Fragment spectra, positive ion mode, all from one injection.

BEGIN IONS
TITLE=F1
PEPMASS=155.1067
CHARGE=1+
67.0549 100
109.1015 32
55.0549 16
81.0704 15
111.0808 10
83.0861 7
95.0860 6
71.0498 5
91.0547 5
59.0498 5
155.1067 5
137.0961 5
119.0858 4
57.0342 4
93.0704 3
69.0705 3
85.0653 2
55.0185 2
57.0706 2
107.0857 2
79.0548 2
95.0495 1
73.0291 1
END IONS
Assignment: Main product ions: 109.1015 C8H13+, 67.0549 C5H7+, 55.0549 C4H7+. Ion C9H15O2+, likely [M+H]+ of C9H14O2; structure open. Estimated probability 0.85. Retention time: 260 s.

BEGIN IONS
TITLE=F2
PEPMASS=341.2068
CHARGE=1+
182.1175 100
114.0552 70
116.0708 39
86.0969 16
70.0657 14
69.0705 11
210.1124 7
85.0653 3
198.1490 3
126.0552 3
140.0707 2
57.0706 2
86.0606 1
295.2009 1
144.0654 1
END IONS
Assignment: Ion C17H29N2O5+, likely [M+H]+ of C17H28N2O5; structure open. Estimated probability 0.91. Retention time: 262 s.

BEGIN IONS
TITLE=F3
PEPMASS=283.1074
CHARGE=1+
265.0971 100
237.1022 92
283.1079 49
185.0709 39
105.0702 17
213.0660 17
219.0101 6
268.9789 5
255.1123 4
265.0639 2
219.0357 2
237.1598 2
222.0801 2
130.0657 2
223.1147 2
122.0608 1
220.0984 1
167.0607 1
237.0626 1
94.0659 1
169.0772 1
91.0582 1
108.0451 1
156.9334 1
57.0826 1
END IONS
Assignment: Ion C16H15N2O3+, likely [M+H]+ of C16H14N2O3; structure open. Class: Harmala alkaloids. Estimated probability 0.99. Retention time: 262 s.

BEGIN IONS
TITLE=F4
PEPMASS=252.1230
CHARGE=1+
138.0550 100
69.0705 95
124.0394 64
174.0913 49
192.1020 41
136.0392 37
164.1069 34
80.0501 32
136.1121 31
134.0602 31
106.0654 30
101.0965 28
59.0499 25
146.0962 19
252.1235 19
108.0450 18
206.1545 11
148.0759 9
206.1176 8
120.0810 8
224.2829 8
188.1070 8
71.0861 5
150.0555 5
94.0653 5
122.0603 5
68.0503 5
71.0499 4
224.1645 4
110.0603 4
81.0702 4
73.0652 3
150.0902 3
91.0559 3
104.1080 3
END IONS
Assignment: Assigned ions: 138.0550 C7H8NO2+, 124.0394 C6H6NO2+, 69.0705 C5H9+. Composition C13H18NO4+; not identified further. Estimated probability 0.99. Retention time: 262 s.

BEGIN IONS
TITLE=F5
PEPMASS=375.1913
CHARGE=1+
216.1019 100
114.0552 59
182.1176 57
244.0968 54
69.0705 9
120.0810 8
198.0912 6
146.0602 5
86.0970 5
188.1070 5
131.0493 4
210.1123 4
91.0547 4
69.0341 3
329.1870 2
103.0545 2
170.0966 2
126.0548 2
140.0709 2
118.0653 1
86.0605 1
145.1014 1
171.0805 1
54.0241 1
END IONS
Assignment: Ion C20H27N2O5+, likely [M+H]+ of C20H26N2O5; structure open. Class: Carboxylic acids and derivatives. Estimated probability 0.82. Retention time: 262 s.

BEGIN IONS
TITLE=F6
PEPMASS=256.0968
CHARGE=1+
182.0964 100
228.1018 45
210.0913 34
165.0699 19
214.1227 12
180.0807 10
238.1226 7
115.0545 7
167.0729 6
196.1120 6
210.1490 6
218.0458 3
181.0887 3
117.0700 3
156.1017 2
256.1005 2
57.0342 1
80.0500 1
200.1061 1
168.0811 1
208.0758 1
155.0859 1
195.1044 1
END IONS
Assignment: Assigned ions: 228.1018 C14H14NO2+, 210.0913 C14H12NO+, 182.0964 C13H12N+, 165.0699 C13H9+. Ion C15H14NO3+, likely [M+H]+ of C15H13NO3; structure open. Estimated probability 0.79. Retention time: 263 s.
Ranked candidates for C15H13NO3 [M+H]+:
O=Cc1ccc2n1C(Cc1ccccc1)C(=O)OC2: 31%
not listed: 69%

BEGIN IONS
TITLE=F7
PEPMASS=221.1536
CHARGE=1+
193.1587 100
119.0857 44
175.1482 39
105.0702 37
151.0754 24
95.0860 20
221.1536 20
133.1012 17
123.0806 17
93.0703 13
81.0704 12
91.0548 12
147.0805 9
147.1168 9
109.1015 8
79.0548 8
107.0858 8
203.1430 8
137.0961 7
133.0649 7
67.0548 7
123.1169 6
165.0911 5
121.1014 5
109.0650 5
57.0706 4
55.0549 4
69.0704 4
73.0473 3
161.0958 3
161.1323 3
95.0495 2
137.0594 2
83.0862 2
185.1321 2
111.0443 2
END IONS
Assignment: Composition C14H21O2+; not identified further. Estimated probability 1.00. Retention time: 263 s.

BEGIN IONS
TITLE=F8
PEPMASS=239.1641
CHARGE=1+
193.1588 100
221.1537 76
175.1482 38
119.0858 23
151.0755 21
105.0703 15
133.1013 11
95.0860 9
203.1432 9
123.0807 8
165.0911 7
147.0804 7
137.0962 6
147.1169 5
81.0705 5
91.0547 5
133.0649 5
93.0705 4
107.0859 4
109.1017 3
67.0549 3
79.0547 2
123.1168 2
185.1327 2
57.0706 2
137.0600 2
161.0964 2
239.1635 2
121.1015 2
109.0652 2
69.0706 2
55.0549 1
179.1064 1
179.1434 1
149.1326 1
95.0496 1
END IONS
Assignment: Neutral formula C14H22O3 ([M+H]+); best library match 3,4-Dimethyl-5-pentyl-2-furanpropanoic acid, SMILES CCCCCc1oc(CCC(=O)O)c(C)c1C. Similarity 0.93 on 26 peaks. Retention time: 263 s.

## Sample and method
Listed for the study as a whole: Botrytis cinerea, Bacillus subtilis
Instrument: Q Exactive HF
Study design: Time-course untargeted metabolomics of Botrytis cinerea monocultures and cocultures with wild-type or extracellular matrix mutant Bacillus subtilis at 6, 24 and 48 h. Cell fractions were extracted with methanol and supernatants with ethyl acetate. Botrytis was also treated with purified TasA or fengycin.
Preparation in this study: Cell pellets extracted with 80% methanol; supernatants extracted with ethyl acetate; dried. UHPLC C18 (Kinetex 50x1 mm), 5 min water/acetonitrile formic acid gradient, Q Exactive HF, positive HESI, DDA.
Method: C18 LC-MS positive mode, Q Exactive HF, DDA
Title: Botrytis-Bacillus - Interaction
